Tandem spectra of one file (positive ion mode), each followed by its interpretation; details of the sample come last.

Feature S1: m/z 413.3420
#1 mz 81.070 intens 93 C6H9+
#2 mz 93.070 intens 55 C7H9+
#3 mz 95.085 intens 100 C7H11+
#4 mz 105.070 intens 41 C8H9+
#5 mz 107.086 intens 65 C8H11+
#6 mz 109.101 intens 86 C8H13+
#7 mz 119.085 intens 67 C9H11+
#8 mz 121.101 intens 75
#9 mz 123.117 intens 35 C9H15+
#10 mz 125.096 intens 40
#11 mz 133.101 intens 59
#12 mz 135.117 intens 39 C10H15+
#13 mz 145.101 intens 54 C11H13+
#14 mz 147.117 intens 51 C11H15+
#15 mz 149.132 intens 39 C11H17+
#16 mz 159.116 intens 55 C12H15+
#17 mz 161.132 intens 42 C12H17+
#18 mz 175.148 intens 41 C13H19+
Assignment: Ion formula probably C28H45O2+. (p = 0.76). Retention time: 6.9 min.

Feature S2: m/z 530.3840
#1 mz 95.086 intens 35 C7H11+
#2 mz 109.101 intens 22 C8H13+
#3 mz 121.101 intens 30
#4 mz 133.101 intens 23
#5 mz 135.117 intens 27 C10H15+
#6 mz 161.133 intens 26 C12H17+
#7 mz 179.107 intens 23 C11H15O2+
#8 mz 185.132 intens 53 C14H17+
#9 mz 187.148 intens 27 C14H19+
#10 mz 189.128 intens 22 C13H17O+
#11 mz 189.164 intens 28 C14H21+
#12 mz 191.179 intens 100 C14H23+
#13 mz 203.143 intens 56 C14H19O+
#14 mz 203.179 intens 26 C15H23+
#15 mz 375.305 intens 31
#16 mz 393.315 intens 22 C28H41O+
#17 mz 435.326 intens 37 C30H43O2+
#18 mz 453.336 intens 63 C30H45O3+
Assignment: Ion formula C32H52NO5+; adduct and structure open. (p = 0.98). Retention time: 7.6 min.

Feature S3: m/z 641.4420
#1 mz 81.070 intens 54 C6H9+
#2 mz 95.086 intens 100 C7H11+
#3 mz 105.070 intens 48 C8H9+
#4 mz 107.086 intens 90 C8H11+
#5 mz 109.101 intens 77 C8H13+
#6 mz 119.086 intens 43 C9H11+
#7 mz 121.101 intens 51
#8 mz 137.132 intens 76 C10H17+
#9 mz 155.143 intens 86 C10H19O+
#10 mz 215.143 intens 44 C15H19O+
#11 mz 229.158 intens 57 C16H21O+
#12 mz 241.158 intens 42 C17H21O+
#13 mz 253.195 intens 83 C19H25+
#14 mz 281.190 intens 45 C20H25O+
#15 mz 435.325 intens 87 C30H43O2+
#16 mz 453.336 intens 58 C30H45O3+
#17 mz 623.431 intens 87 C39H59O6+
#18 mz 641.443 intens 76 C39H61O7+ (precursor)
Assignment: Ion formula C39H61O7+; adduct and structure open. (p = 0.95). Retention time: 6.7 min.

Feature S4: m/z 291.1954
#1 mz 79.054 intens 23 C6H7+
#2 mz 81.070 intens 22 C6H9+
#3 mz 93.070 intens 30 C7H9+
#4 mz 95.049 intens 20 C6H7O+
#5 mz 95.086 intens 26 C7H11+
#6 mz 105.070 intens 21 C8H9+
#7 mz 107.049 intens 100 C7H7O+
#8 mz 107.086 intens 26 C8H11+
#9 mz 111.080 intens 40 C7H11O+
#10 mz 119.085 intens 24 C9H11+
#11 mz 121.065 intens 26 C8H9O+
#12 mz 133.101 intens 18
#13 mz 149.096 intens 48 C10H13O+
#14 mz 151.111 intens 35 C10H15O+
#15 mz 161.096 intens 25 C11H13O+
#16 mz 163.112 intens 47 C11H15O+
#17 mz 273.184 intens 28 C18H25O2+
#18 mz 291.195 intens 93 C18H27O3+ (precursor)
Assignment: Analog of FA 18:4; mass difference +13.9793, +O -H2. Ion C18H27O3+, neutral C18H26O3. Treat the relationship as a lead only. Retention time: 6.6 min.

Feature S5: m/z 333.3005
#1 mz 81.070 intens 2
#2 mz 85.101 intens 68 C6H13+
#3 mz 89.060 intens 100
#4 mz 91.054 intens 2
#5 mz 93.070 intens 2
#6 mz 97.065 intens 1
#7 mz 97.101 intens 2
#8 mz 99.117 intens 5 C7H15+
#9 mz 107.070 intens 4
#10 mz 107.085 intens 2
#11 mz 109.064 intens 1
#12 mz 109.101 intens 2
#13 mz 111.117 intens 1
#14 mz 121.101 intens 3
#15 mz 123.117 intens 2
#16 mz 133.086 intens 16
#17 mz 145.101 intens 1
#18 mz 151.096 intens 40 C6H15O4+
Assignment: Ion formula C19H41O4+; adduct and structure open. Class: Organooxygen compounds. (p = 1.00). Retention time: 6.6 min.

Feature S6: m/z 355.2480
#1 mz 79.054 intens 2
#2 mz 81.070 intens 13 C6H9+
#3 mz 83.086 intens 8 C6H11+
#4 mz 85.065 intens 4 C5H9O+
#5 mz 91.054 intens 4
#6 mz 93.070 intens 4 C7H9+
#7 mz 95.086 intens 10 C7H11+
#8 mz 107.086 intens 4
#9 mz 109.101 intens 100 C8H13+
#10 mz 111.080 intens 4
#11 mz 119.086 intens 7 C9H11+
#12 mz 121.101 intens 2
#13 mz 127.112 intens 25 C8H15O+
#14 mz 133.101 intens 3
#15 mz 137.096 intens 5 C9H13O+
#16 mz 155.106 intens 6 C9H15O2+
#17 mz 173.117 intens 15 C9H17O3+
#18 mz 355.247 intens 38 C20H35O5+ (precursor)
Assignment: Ion formula C20H35O5+; adduct and structure open. (p = 0.97). Retention time: 7.0 min.

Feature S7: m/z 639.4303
#1 mz 86.096 intens 17 C5H12N+
#2 mz 93.070 intens 4 C7H9+
#3 mz 95.049 intens 4 C6H7O+
#4 mz 95.086 intens 6 C7H11+
#5 mz 100.112 intens 100 C6H14N+
#6 mz 107.086 intens 4 C8H11+
#7 mz 109.101 intens 5 C8H13+
#8 mz 123.081 intens 4
#9 mz 133.102 intens 4
#10 mz 146.117 intens 4
#11 mz 172.134 intens 5 C9H18NO2+
#12 mz 228.160 intens 14 C12H22NO3+
#13 mz 285.217 intens 8 C15H29N2O3+
#14 mz 299.233 intens 24 C16H31N2O3+
#15 mz 327.227 intens 22 C17H31N2O4+
#16 mz 458.325 intens 5
#17 mz 611.439 intens 27 C32H59N4O7+
#18 mz 639.438 intens 26 C33H59N4O8+ (precursor)
Assignment: C33H59N4O8+; most likely C33H58N4O8 as [M+H]+. No structure assigned. Class: Peptidomimetics. (p = 0.96). Retention time: 6.9 min.
Possible structures for C33H58N4O8 [M+H]+ (probability): Sporidesmolide-I, CC(C)CC1N=C(O)C(C(C)C)N=C(O)C(C(C)C)OC(=O)C(CC(C)C)N(C)C(=O)C(C(C)C)N=C(O)C(C(C)C)OC1=O, p=30%; CC(C)CC1NC(=O)C(C(C)C)NC(=O)CC(C)COC(=O)C(CC(C)C)N(C)C(=O)C(C(C)C)NC(=O)C(C(C)C)OC1=O, p=15%; none of these, p=55%

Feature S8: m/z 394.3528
#1 mz 83.086 intens 2
#2 mz 85.101 intens 46 C6H13+
#3 mz 87.044 intens 2
#4 mz 89.060 intens 100
#5 mz 97.101 intens 3
#6 mz 99.117 intens 3
#7 mz 107.070 intens 6 C4H11O3+
#8 mz 111.117 intens 3
#9 mz 113.132 intens 3
#10 mz 125.133 intens 1
#11 mz 127.148 intens 1
#12 mz 133.086 intens 41
#13 mz 151.096 intens 7 C6H15O4+
#14 mz 172.977 intens 1
#15 mz 177.112 intens 10
#16 mz 195.122 intens 50 C8H19O5+
#17 mz 377.326 intens 45 C21H45O5+
Assignment: C21H48NO5+; most likely C21H44O5 as [M+NH4]+. No structure assigned. Class: Organooxygen compounds. (p = 0.99). Retention time: 6.6 min.
Possible structures for C21H44O5 [M+NH4]+ (probability): 2-[2-[2-(2-tridecoxyethoxy)ethoxy]ethoxy]ethanol, CCCCCCCCCCCCCOCCOCCOCCOCCO, p=39%; 2-[2-[2-[2-(11-methyldodecoxy)ethoxy]ethoxy]ethoxy]ethanol, CC(C)CCCCCCCCCCOCCOCCOCCOCCO, p=11%; CCCCCCCCCC(C)CCOCCOCCOCCOCCO (in silico), p=3%; none of these, p=47%

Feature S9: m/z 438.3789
#1 mz 83.086 intens 2
#2 mz 85.101 intens 32 C6H13+
#3 mz 87.044 intens 2
#4 mz 89.060 intens 100
#5 mz 97.101 intens 3
#6 mz 99.117 intens 4
#7 mz 107.070 intens 2
#8 mz 111.117 intens 3
#9 mz 113.132 intens 3
#10 mz 133.086 intens 61
#11 mz 151.097 intens 6 C6H15O4+
#12 mz 177.112 intens 11
#13 mz 195.123 intens 4
#14 mz 221.139 intens 2
#15 mz 239.149 intens 34 C10H23O6+
#16 mz 271.264 intens 2
#17 mz 315.289 intens 3
#18 mz 421.352 intens 46 C23H49O6+
Assignment: C23H52NO6+; most likely C23H48O6 as [M+NH4]+. No structure assigned. Class: Organooxygen compounds. (p = 0.99). Retention time: 6.6 min.
Possible structures for C23H48O6 [M+NH4]+ (probability): 2-[2-[2-[2-(2-tridecoxyethoxy)ethoxy]ethoxy]ethoxy]ethanol, CCCCCCCCCCCCCOCCOCCOCCOCCOCCO, p=30%; none of these, p=70%

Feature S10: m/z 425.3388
#1 mz 81.070 intens 51 C6H9+
#2 mz 85.101 intens 27 C6H13+
#3 mz 95.086 intens 47 C7H11+
#4 mz 107.086 intens 43 C8H11+
#5 mz 121.101 intens 30
#6 mz 145.101 intens 48 C11H13+
#7 mz 157.101 intens 42 C12H13+
#8 mz 171.116 intens 32 C13H15+
#9 mz 183.117 intens 40 C14H15+
#10 mz 185.133 intens 48 C14H17+
#11 mz 197.133 intens 44 C15H17+
#12 mz 199.148 intens 42 C15H19+
#13 mz 213.163 intens 40 C16H21+
#14 mz 227.179 intens 28 C17H23+
#15 mz 239.180 intens 56 C18H23+
#16 mz 285.186 intens 40 C19H25O2+
#17 mz 379.336 intens 75 C28H43+
#18 mz 425.340 intens 100 C29H45O2+ (precursor)
Assignment: Ion formula C29H45O2+; adduct and structure open. (p = 0.93). Retention time: 7.2 min.

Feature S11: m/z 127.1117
#1 mz 81.034 intens 4
#2 mz 81.070 intens 7 C6H9+
#3 mz 83.049 intens 6 C5H7O+
#4 mz 85.065 intens 4 C5H9O+
#5 mz 109.028 intens 4
#6 mz 109.064 intens 4
#7 mz 109.101 intens 9 C8H13+
#8 mz 116.972 intens 6
#9 mz 127.112 intens 100 C8H15O+ (precursor)
Assignment: C8H15O+; most likely C8H14O as [M+H]+. No structure assigned. (p = 0.95). Retention time: 7.3 min.
Possible structures for C8H14O [M+H]+ (probability): sulcatone, CC(=O)CCC=C(C)C, p=11%; none of these, p=89%

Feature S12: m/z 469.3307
#1 mz 95.085 intens 94 C7H11+
#2 mz 107.086 intens 25 C8H11+
#3 mz 109.101 intens 52 C8H13+
#4 mz 121.101 intens 35
#5 mz 123.117 intens 30 C9H15+
#6 mz 133.101 intens 32
#7 mz 145.101 intens 42 C11H13+
#8 mz 147.117 intens 39 C11H15+
#9 mz 151.112 intens 28 C10H15O+
#10 mz 159.117 intens 31 C12H15+
#11 mz 173.132 intens 27 C13H17+
#12 mz 177.127 intens 26 C12H17O+
#13 mz 180.989 intens 28
#14 mz 187.148 intens 45 C14H19+
#15 mz 189.127 intens 25 C13H17O+
#16 mz 201.164 intens 54 C15H21+
#17 mz 451.319 intens 33 C30H43O3+
#18 mz 469.332 intens 100 C30H45O4+ (precursor)
Assignment: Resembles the [M+H]+ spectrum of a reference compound (CC(=CCCC(C)C1CCC2(C)C3=CCC4C(C)(C)C(=O)CCC4(C)C3CCC12C)C(=O)O, m/z 455.3520); the precursor differs by +O -H2. That gives C30H44O4 ([M+H]+). Treat the relationship as a lead only. Retention time: 6.7 min.

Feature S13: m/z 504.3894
#1 mz 81.070 intens 7 C6H9+
#2 mz 83.086 intens 46 C6H11+
#3 mz 85.101 intens 9 C6H13+
#4 mz 93.070 intens 5 C7H9+
#5 mz 95.086 intens 16 C7H11+
#6 mz 97.065 intens 3
#7 mz 97.101 intens 4 C7H13+
#8 mz 109.101 intens 8 C8H13+
#9 mz 111.080 intens 31 C7H11O+
#10 mz 123.117 intens 4
#11 mz 129.091 intens 7 C7H13O2+
#12 mz 139.075 intens 9 C8H11O2+
#13 mz 157.086 intens 31 C8H13O3+
#14 mz 175.096 intens 58 C8H15O4+
#15 mz 213.112 intens 100 C11H17O4+
#16 mz 231.123 intens 67 C11H19O5+
#17 mz 313.274 intens 100 C19H37O3+
#18 mz 469.352 intens 50 C27H49O6+
Assignment: C27H54NO7+; most likely C27H50O7 as [M+NH4]+. No structure assigned. Class: Glycerolipids. (p = 1.00). Retention time: 7.6 min.

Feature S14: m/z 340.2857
#1 mz 79.054 intens 7 C6H7+
#2 mz 81.070 intens 16 C6H9+
#3 mz 83.086 intens 19 C6H11+
#4 mz 93.070 intens 7 C7H9+
#5 mz 95.085 intens 11 C7H11+
#6 mz 97.101 intens 8 C7H13+
#7 mz 109.101 intens 14 C8H13+
#8 mz 121.101 intens 7
#9 mz 128.143 intens 6 C8H18N+
#10 mz 133.101 intens 6
#11 mz 147.118 intens 7
#12 mz 245.227 intens 9 C18H29+
#13 mz 263.238 intens 14 C18H31O+
#14 mz 280.263 intens 34 C18H34NO+
#15 mz 294.214 intens 13
#16 mz 298.274 intens 80 C18H36NO2+
#17 mz 322.274 intens 9 C20H36NO2+
#18 mz 340.285 intens 100 C20H38NO3+ (precursor)
Assignment: Ion formula C20H38NO3+; adduct and structure open. (p = 1.00). Retention time: 6.7 min.

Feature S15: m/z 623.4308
#1 mz 81.070 intens 12 C6H9+
#2 mz 83.086 intens 10 C6H11+
#3 mz 93.070 intens 9 C7H9+
#4 mz 95.086 intens 16 C7H11+
#5 mz 105.070 intens 15 C8H9+
#6 mz 107.085 intens 18 C8H11+
#7 mz 109.101 intens 13 C8H13+
#8 mz 119.085 intens 12 C9H11+
#9 mz 121.101 intens 11
#10 mz 133.101 intens 9
#11 mz 137.133 intens 8 C10H17+
#12 mz 155.143 intens 14 C10H19O+
#13 mz 229.159 intens 9 C16H21O+
#14 mz 281.191 intens 10 C20H25O+
#15 mz 417.315 intens 9 C30H41O+
#16 mz 435.326 intens 26 C30H43O2+
#17 mz 605.420 intens 27 C39H57O5+
#18 mz 623.431 intens 100 C39H59O6+ (precursor)
Assignment: Ion formula C39H59O6+; adduct and structure open. (p = 0.96). Retention time: 6.7 min.

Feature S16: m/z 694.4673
#1 mz 86.097 intens 13 C5H12N+
#2 mz 93.070 intens 4 C7H9+
#3 mz 105.070 intens 3
#4 mz 107.086 intens 7 C8H11+
#5 mz 109.101 intens 5 C8H13+
#6 mz 119.085 intens 5 C9H11+
#7 mz 125.000 intens 8 C2H6O4P+
#8 mz 125.096 intens 3
#9 mz 133.101 intens 3
#10 mz 135.117 intens 2
#11 mz 147.117 intens 3
#12 mz 151.113 intens 3
#13 mz 157.102 intens 2
#14 mz 163.111 intens 3
#15 mz 167.107 intens 3
#16 mz 184.073 intens 100 C5H15NO4P+
#17 mz 271.165 intens 2
#18 mz 694.463 intens 13 C35H69NO10P+ (precursor)
Assignment: Ion formula C35H69NO10P+; adduct and structure open. Class: Glycerophospholipids. (p = 0.99). Retention time: 6.9 min.

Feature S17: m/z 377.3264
#1 mz 83.086 intens 3
#2 mz 85.101 intens 45 C6H13+
#3 mz 89.060 intens 100
#4 mz 97.101 intens 2
#5 mz 99.117 intens 3
#6 mz 107.070 intens 5 C4H11O3+
#7 mz 107.085 intens 1
#8 mz 109.101 intens 1
#9 mz 111.117 intens 2
#10 mz 113.133 intens 1
#11 mz 121.101 intens 2
#12 mz 125.132 intens 2
#13 mz 133.086 intens 41
#14 mz 151.096 intens 7 C6H15O4+
#15 mz 163.112 intens 1
#16 mz 177.112 intens 8
#17 mz 195.123 intens 40 C8H19O5+
#18 mz 377.327 intens 14 C21H45O5+ (precursor)
Assignment: C21H45O5+; most likely C21H44O5 as [M+H]+. No structure assigned. Class: Organooxygen compounds. (p = 0.99). Retention time: 6.6 min.
Possible structures for C21H44O5 [M+H]+ (probability): 2-[2-[2-(2-tridecoxyethoxy)ethoxy]ethoxy]ethanol, CCCCCCCCCCCCCOCCOCCOCCOCCO, p=43%; 2-[2-[2-[2-(11-methyldodecoxy)ethoxy]ethoxy]ethoxy]ethanol, CC(C)CCCCCCCCCCOCCOCCOCCOCCO, p=5%; none of these, p=52%

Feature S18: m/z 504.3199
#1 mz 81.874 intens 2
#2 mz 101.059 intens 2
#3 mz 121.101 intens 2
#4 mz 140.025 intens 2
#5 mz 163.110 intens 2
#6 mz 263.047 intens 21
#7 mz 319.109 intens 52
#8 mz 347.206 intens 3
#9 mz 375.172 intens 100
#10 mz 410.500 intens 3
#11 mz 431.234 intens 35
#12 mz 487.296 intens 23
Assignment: Unassigned. Retention time: 7.0 min.

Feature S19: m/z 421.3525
#1 mz 81.070 intens 4
#2 mz 83.086 intens 4 C6H11+
#3 mz 85.101 intens 31 C6H13+
#4 mz 87.044 intens 2 C4H7O2+
#5 mz 89.060 intens 100
#6 mz 93.070 intens 3
#7 mz 95.086 intens 3
#8 mz 97.101 intens 3 C7H13+
#9 mz 99.117 intens 2 C7H15+
#10 mz 107.070 intens 3
#11 mz 107.085 intens 2
#12 mz 109.101 intens 3
#13 mz 111.117 intens 3 C8H15+
#14 mz 133.086 intens 41
#15 mz 151.096 intens 3 C6H15O4+
#16 mz 177.112 intens 7
#17 mz 239.149 intens 10 C10H23O6+
#18 mz 421.351 intens 5 C23H49O6+ (precursor)
Assignment: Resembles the [M+H]+ spectrum of Laureth-5 (CCCCCCCCCCCCOCCOCCOCCOCCOCCO, m/z 407.3367); the precursor differs by +CH2. Ion C23H49O6+, neutral C23H48O6. The link is tentative. Retention time: 6.6 min.

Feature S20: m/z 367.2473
#1 mz 79.055 intens 15 C6H7+
#2 mz 81.070 intens 23 C6H9+
#3 mz 93.070 intens 17 C7H9+
#4 mz 95.049 intens 25 C6H7O+
#5 mz 95.086 intens 21 C7H11+
#6 mz 99.081 intens 13
#7 mz 107.049 intens 14
#8 mz 107.086 intens 14 C8H11+
#9 mz 109.101 intens 20 C8H13+
#10 mz 119.086 intens 14 C9H11+
#11 mz 121.101 intens 14
#12 mz 131.086 intens 12 C10H11+
#13 mz 133.101 intens 15
#14 mz 151.112 intens 61 C10H15O+
#15 mz 163.112 intens 15 C11H15O+
#16 mz 165.127 intens 22 C11H17O+
#17 mz 177.127 intens 42 C12H17O+
#18 mz 275.201 intens 100 C18H27O2+
Assignment: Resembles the [M+H-H2O]+ spectrum of FA 18:2;O3 (m/z 311.2217); the precursor differs by +C3H4O. That gives C21H35O5+. Treat the relationship as a lead only. Retention time: 6.3 min.

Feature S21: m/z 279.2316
#1 mz 79.054 intens 9 C6H7+
#2 mz 81.070 intens 100 C6H9+
#3 mz 83.086 intens 7 C6H11+
#4 mz 93.070 intens 16 C7H9+
#5 mz 95.086 intens 100 C7H11+
#6 mz 107.086 intens 12 C8H11+
#7 mz 109.101 intens 38 C8H13+
#8 mz 121.101 intens 11
#9 mz 123.117 intens 22 C9H15+
#10 mz 131.085 intens 9 C10H11+
#11 mz 135.117 intens 11 C10H15+
#12 mz 137.132 intens 14 C10H17+
#13 mz 145.101 intens 6 C11H13+
#14 mz 149.023 intens 31
#15 mz 149.132 intens 9 C11H17+
#16 mz 159.117 intens 9
#17 mz 173.133 intens 14
#18 mz 279.232 intens 34 C18H31O2+ (precursor)
Assignment: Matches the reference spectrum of FA 18:3: C18H30O2, ion [M+H]+. Compound class: fatty acid. Retention time: 7.1 min.

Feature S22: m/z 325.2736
#1 mz 79.054 intens 17 C6H7+
#2 mz 81.070 intens 45 C6H9+
#3 mz 83.086 intens 18 C6H11+
#4 mz 85.101 intens 49 C6H13+
#5 mz 93.070 intens 34 C7H9+
#6 mz 95.049 intens 20
#7 mz 95.086 intens 100 C7H11+
#8 mz 107.085 intens 26 C8H11+
#9 mz 109.101 intens 38 C8H13+
#10 mz 121.101 intens 20
#11 mz 131.085 intens 13 C10H11+
#12 mz 135.080 intens 35
#13 mz 135.117 intens 19 C10H15+
#14 mz 169.159 intens 54 C11H21O+
#15 mz 243.211 intens 16 C18H27+
#16 mz 251.237 intens 27 C17H31O+
#17 mz 261.222 intens 17 C18H29O+
#18 mz 279.232 intens 49 C18H31O2+
Assignment: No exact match. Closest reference: 8-hydroxy-8-(3-octyloxiran-2-yl)octanoic acid, CCCCCCCCC1OC1C(O)CCCCCCC(=O)O ([M+H-H2O]+ 297.2424), shifted by +28.0313 (+C2H4). That gives C20H37O3+. The scaffold is a hypothesis. Retention time: 6.8 min.

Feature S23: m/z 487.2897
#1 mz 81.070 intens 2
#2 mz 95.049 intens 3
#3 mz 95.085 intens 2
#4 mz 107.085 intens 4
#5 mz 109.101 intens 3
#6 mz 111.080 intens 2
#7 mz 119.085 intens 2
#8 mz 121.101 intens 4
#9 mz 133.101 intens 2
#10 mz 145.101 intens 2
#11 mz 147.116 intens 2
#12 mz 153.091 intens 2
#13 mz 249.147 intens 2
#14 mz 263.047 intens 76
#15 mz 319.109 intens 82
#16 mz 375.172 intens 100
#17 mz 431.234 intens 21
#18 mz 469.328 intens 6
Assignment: Unassigned. Retention time: 6.9 min.

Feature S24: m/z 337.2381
#1 mz 81.070 intens 20 C6H9+
#2 mz 85.065 intens 13 C5H9O+
#3 mz 93.070 intens 12 C7H9+
#4 mz 95.085 intens 17 C7H11+
#5 mz 97.101 intens 9 C7H13+
#6 mz 105.070 intens 8 C8H9+
#7 mz 107.085 intens 10 C8H11+
#8 mz 109.101 intens 16 C8H13+
#9 mz 123.044 intens 16 C7H7O2+
#10 mz 123.080 intens 9
#11 mz 137.096 intens 13 C9H13O+
#12 mz 163.112 intens 9 C11H15O+
#13 mz 193.122 intens 9 C12H17O2+
#14 mz 207.138 intens 12 C13H19O2+
#15 mz 273.185 intens 8 C18H25O2+
#16 mz 291.195 intens 80 C18H27O3+
#17 mz 319.264 intens 14
#18 mz 337.237 intens 100 C20H33O4+ (precursor)
Assignment: Ion formula C20H33O4+; adduct and structure open. (p = 1.00). Retention time: 6.4 min.

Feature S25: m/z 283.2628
#1 mz 79.054 intens 25 C6H7+
#2 mz 81.070 intens 70 C6H9+
#3 mz 83.086 intens 98 C6H11+
#4 mz 93.070 intens 59 C7H9+
#5 mz 95.085 intens 75 C7H11+
#6 mz 97.065 intens 36 C6H9O+
#7 mz 97.101 intens 78 C7H13+
#8 mz 107.085 intens 59 C8H11+
#9 mz 109.101 intens 40 C8H13+
#10 mz 111.080 intens 24 C7H11O+
#11 mz 111.117 intens 29 C8H15+
#12 mz 121.101 intens 91
#13 mz 123.117 intens 30 C9H15+
#14 mz 135.117 intens 100 C10H15+
#15 mz 149.132 intens 65 C11H17+
#16 mz 163.148 intens 30
#17 mz 219.211 intens 94 C16H27+
#18 mz 237.221 intens 70
Assignment: [M+H]+ of C18H34O2. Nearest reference: FA 18:1; the fit is partial. Compound class: fatty acid. Retention time: 7.2 min.

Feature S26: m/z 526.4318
#1 mz 83.086 intens 4
#2 mz 85.101 intens 31 C6H13+
#3 mz 87.044 intens 3
#4 mz 89.060 intens 100
#5 mz 97.101 intens 4
#6 mz 99.117 intens 3
#7 mz 111.117 intens 4 C8H15+
#8 mz 113.132 intens 3
#9 mz 117.091 intens 5 C6H13O2+
#10 mz 133.086 intens 68
#11 mz 177.112 intens 16
#12 mz 221.138 intens 3
#13 mz 239.149 intens 3
#14 mz 283.175 intens 3
#15 mz 315.289 intens 3
#16 mz 327.201 intens 15 C14H31O8+
#17 mz 509.404 intens 22 C27H57O8+
#18 mz 526.433 intens 3 C27H60NO8+ (precursor)
Assignment: C27H60NO8+; most likely C27H56O8 as [M+NH4]+. No structure assigned. Class: Organooxygen compounds. (p = 0.96). Retention time: 6.5 min.
Possible structures for C27H56O8 [M+NH4]+ (probability): CCCCCCCCCCCCCOCCOCCOCCOCCOCCOCCOCCO, p=19%; CCCCCCCCCCCC(C)OCCOCCOCCOCCOCCOCCOCCO (in silico), p=10%; none of these, p=71%

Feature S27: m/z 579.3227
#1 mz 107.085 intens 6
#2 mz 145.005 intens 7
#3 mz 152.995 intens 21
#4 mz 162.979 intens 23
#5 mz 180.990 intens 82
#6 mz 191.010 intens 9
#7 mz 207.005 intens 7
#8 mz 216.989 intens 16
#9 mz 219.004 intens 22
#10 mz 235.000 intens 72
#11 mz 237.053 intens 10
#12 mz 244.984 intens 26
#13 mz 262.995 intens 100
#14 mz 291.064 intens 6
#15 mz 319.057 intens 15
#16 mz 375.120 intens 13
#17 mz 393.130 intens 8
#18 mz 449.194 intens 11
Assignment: Unknown. Retention time: 7.5 min.

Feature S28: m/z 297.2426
#1 mz 79.054 intens 8 C6H7+
#2 mz 81.070 intens 33 C6H9+
#3 mz 83.086 intens 9 C6H11+
#4 mz 93.070 intens 12 C7H9+
#5 mz 95.086 intens 35 C7H11+
#6 mz 97.101 intens 12 C7H13+
#7 mz 99.080 intens 17 C6H11O+
#8 mz 107.086 intens 13 C8H11+
#9 mz 109.101 intens 18 C8H13+
#10 mz 121.101 intens 16
#11 mz 123.117 intens 8 C9H15+
#12 mz 135.117 intens 13 C10H15+
#13 mz 153.127 intens 8 C10H17O+
#14 mz 169.159 intens 17 C11H21O+
#15 mz 183.138 intens 100 C11H19O2+
#16 mz 251.237 intens 16 C17H31O+
#17 mz 261.222 intens 10 C18H29O+
#18 mz 279.232 intens 28 C18H31O2+
Assignment: Ion formula C18H33O3+; adduct and structure open. (p = 1.00). Retention time: 6.4 min.

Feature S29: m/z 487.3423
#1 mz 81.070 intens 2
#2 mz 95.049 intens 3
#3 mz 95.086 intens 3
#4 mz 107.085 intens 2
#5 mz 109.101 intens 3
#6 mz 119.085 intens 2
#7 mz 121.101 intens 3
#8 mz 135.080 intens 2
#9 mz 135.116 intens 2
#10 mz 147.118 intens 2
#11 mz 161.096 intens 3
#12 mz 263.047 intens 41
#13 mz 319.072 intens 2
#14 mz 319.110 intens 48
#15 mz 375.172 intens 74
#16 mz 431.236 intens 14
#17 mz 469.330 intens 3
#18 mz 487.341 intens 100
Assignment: Not annotated. Retention time: 6.9 min.

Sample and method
Organism listed for the study: Homo sapiens
Instrument: Q Exactive
Material: surface swab
Extract: ethanol
Setting: house
Study: Homechem LCMS data
Tags: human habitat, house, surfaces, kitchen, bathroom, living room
